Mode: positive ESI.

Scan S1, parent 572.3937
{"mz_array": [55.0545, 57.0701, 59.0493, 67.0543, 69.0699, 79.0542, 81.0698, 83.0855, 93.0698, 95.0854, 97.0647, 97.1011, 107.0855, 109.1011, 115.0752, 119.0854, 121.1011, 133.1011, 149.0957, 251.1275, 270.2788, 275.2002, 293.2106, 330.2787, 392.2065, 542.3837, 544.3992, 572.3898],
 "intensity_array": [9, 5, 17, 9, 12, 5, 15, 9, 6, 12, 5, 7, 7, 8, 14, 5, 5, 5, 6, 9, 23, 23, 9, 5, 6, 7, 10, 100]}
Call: Unknown. Eluted at 578 s.

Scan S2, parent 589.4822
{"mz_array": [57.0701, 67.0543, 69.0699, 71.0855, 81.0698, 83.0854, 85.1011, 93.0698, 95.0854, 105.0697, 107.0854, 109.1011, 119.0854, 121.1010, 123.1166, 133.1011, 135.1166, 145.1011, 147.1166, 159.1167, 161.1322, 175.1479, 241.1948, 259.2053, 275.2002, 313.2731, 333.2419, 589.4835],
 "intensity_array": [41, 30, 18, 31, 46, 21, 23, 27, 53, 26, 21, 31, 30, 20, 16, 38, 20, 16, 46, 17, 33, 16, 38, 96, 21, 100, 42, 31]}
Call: C37H65O5+; most likely C37H64O5 as [M+H]+. No structure assigned. Class: Glycerolipids. Eluted at 596 s.
Peaks:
  589.4835 precursor
  333.2419 C21H33O3+
  313.2731 C19H37O3+
  275.2002 C18H27O2+
  259.2053 C18H27O+
  241.1948 C18H25+
  175.1479 C13H19+
  161.1322 C12H17+
  159.1167 C12H15+
  147.1166 C11H15+
  145.1011 C11H13+
  135.1166 C10H15+
  133.1011 C10H13+
  123.1166 C9H15+
  119.0854 C9H11+
  109.1011 C8H13+
  107.0854 C8H11+
  105.0697 C8H9+
  95.0854 C7H11+
  93.0698 C7H9+
  85.1011 C6H13+
  83.0854 C6H11+
  81.0698 C6H9+
  71.0855 C5H11+
  69.0699 C5H9+
  67.0543 C5H7+
  57.0701 C4H9+

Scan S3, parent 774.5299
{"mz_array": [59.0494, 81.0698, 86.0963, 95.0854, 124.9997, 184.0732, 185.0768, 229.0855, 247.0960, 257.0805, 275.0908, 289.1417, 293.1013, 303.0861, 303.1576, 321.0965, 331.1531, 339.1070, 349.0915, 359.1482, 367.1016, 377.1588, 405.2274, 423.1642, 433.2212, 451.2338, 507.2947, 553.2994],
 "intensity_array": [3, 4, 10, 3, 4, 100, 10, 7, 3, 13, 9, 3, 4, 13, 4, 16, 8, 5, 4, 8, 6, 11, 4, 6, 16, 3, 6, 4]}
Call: Unknown. Eluted at 577 s.

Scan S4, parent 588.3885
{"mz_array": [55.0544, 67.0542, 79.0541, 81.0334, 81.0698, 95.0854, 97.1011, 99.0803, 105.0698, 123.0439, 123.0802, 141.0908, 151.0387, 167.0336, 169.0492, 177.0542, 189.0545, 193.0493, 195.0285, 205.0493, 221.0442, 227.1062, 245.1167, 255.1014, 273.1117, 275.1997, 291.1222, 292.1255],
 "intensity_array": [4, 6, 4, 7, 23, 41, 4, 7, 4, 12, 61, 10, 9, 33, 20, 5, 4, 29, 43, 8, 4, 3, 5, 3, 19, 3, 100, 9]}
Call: C34H54NO7+; most likely C34H50O7 as [M+NH4]+. No structure assigned. Eluted at 520 s.
Peaks:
  291.1222 C16H19O5+
  273.1117 C16H17O4+
  245.1167 C15H17O3+
  221.0442 C11H9O5+
  205.0493 C11H9O4+
  195.0285 C9H7O5+
  193.0493 C10H9O4+
  177.0542 C10H9O3+
  169.0492 C8H9O4+
  167.0336 C8H7O4+
  151.0387 C8H7O3+
  141.0908 C8H13O2+
  123.0802 C8H11O+
  123.0439 C7H7O2+
  99.0803 C6H11O+
  97.1011 C7H13+
  95.0854 C7H11+
  81.0698 C6H9+
  81.0334 C5H5O+
  67.0542 C5H7+
  55.0544 C4H7+

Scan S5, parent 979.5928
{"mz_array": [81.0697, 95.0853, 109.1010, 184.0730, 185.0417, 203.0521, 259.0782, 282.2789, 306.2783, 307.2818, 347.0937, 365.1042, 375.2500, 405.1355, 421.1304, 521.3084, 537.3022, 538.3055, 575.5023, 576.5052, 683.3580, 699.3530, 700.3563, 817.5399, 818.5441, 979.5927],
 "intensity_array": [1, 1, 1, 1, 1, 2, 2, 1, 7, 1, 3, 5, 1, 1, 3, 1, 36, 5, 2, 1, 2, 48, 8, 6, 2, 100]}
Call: No annotation. Eluted at 538 s.

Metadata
Species: Alternaria
MS platform: Q Exactive
Study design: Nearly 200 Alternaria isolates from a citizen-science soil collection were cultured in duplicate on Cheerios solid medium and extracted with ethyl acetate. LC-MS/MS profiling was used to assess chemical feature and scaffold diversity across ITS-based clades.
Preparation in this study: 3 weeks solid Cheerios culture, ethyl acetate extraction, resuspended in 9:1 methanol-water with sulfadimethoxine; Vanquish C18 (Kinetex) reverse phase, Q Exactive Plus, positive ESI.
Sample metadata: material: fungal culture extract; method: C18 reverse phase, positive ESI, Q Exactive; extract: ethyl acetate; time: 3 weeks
Title: Chemical and Genetic Fungal Diversity
Keywords: LCMS, ALTERNARIA
